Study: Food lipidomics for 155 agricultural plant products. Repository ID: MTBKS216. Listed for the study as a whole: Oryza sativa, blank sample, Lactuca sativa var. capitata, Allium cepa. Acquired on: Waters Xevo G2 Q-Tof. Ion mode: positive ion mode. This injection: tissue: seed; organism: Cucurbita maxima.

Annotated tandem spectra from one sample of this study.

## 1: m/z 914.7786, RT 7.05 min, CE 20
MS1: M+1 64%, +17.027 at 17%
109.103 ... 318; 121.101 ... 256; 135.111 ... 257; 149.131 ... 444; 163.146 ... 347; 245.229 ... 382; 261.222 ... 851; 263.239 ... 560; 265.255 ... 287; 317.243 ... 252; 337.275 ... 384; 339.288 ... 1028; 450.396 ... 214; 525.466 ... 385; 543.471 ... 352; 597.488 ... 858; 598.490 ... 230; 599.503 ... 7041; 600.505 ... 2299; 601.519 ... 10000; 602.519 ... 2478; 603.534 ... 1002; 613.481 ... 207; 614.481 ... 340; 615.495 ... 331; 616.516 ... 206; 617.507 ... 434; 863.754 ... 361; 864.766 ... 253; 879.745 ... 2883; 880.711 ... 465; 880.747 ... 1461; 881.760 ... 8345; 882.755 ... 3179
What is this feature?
Ion formula C57H104NO7+; adduct and structure open. Class: Glycerolipids.
Annotated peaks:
  882.755: C56H100NO6+ (loss of CH4O)
  880.747: C57H100O6+•
  879.745: C57H99O6+ (loss of H2O + NH3)
  603.534: C39H71O4+
  602.519: C38H68NO4+
  601.519: C39H69O4+
  599.503: C39H67O4+
  597.488: C39H65O4+
  339.288: C21H39O3+
  261.222: C18H29O+
  149.131: C11H17+

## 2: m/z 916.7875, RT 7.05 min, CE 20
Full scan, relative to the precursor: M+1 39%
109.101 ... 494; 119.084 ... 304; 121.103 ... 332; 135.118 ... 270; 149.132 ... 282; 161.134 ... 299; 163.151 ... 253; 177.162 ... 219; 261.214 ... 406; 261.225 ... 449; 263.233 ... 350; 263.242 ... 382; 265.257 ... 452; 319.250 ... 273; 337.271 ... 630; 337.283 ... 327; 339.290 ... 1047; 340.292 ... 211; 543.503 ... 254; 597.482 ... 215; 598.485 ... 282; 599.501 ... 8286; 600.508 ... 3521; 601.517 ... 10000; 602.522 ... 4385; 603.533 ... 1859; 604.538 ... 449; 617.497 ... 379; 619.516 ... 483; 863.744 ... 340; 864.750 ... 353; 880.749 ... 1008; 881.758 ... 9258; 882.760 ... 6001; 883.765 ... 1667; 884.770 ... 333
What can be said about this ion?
Ion formula C57H106NO7+; adduct and structure open. Class: Glycerolipids.
Annotated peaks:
  882.760: C56H100NO6+ (loss of CH6O)
  881.758: C57H101O6+ (loss of H2O + NH3)
  880.749: C57H100O6+•
  603.533: C39H71O4+
  601.517: C39H69O4+
  600.508: C39H68O4+•
  599.501: C39H67O4+
  339.290: C21H39O3+
  109.101: C8H13+

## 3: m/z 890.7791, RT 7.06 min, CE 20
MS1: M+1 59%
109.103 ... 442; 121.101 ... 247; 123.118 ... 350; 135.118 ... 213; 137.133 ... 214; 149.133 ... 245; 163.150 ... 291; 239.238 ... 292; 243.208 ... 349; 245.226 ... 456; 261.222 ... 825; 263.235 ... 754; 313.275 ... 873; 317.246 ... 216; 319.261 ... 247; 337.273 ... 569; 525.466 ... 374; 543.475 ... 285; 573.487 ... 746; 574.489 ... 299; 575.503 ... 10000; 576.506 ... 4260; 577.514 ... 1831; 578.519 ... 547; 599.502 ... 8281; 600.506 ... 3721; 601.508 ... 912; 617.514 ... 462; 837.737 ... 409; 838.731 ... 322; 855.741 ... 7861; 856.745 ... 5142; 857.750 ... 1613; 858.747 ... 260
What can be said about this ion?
Ion formula C55H104NO7+; adduct and structure open. Class: Glycerolipids.
Annotated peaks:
  856.745: C54H98NO6+ (loss of CH6O)
  855.741: C55H99O6+ (loss of H2O + NH3)
  837.737: C55H97O5+ (loss of 2 H2O + NH3)
  617.514: C39H69O5+
  575.503: C37H67O4+
  573.487: C37H65O4+
  337.273: C21H37O3+
  313.275: C19H37O3+
  263.235: C18H31O+
  261.222: C18H29O+
  245.226: C18H29+
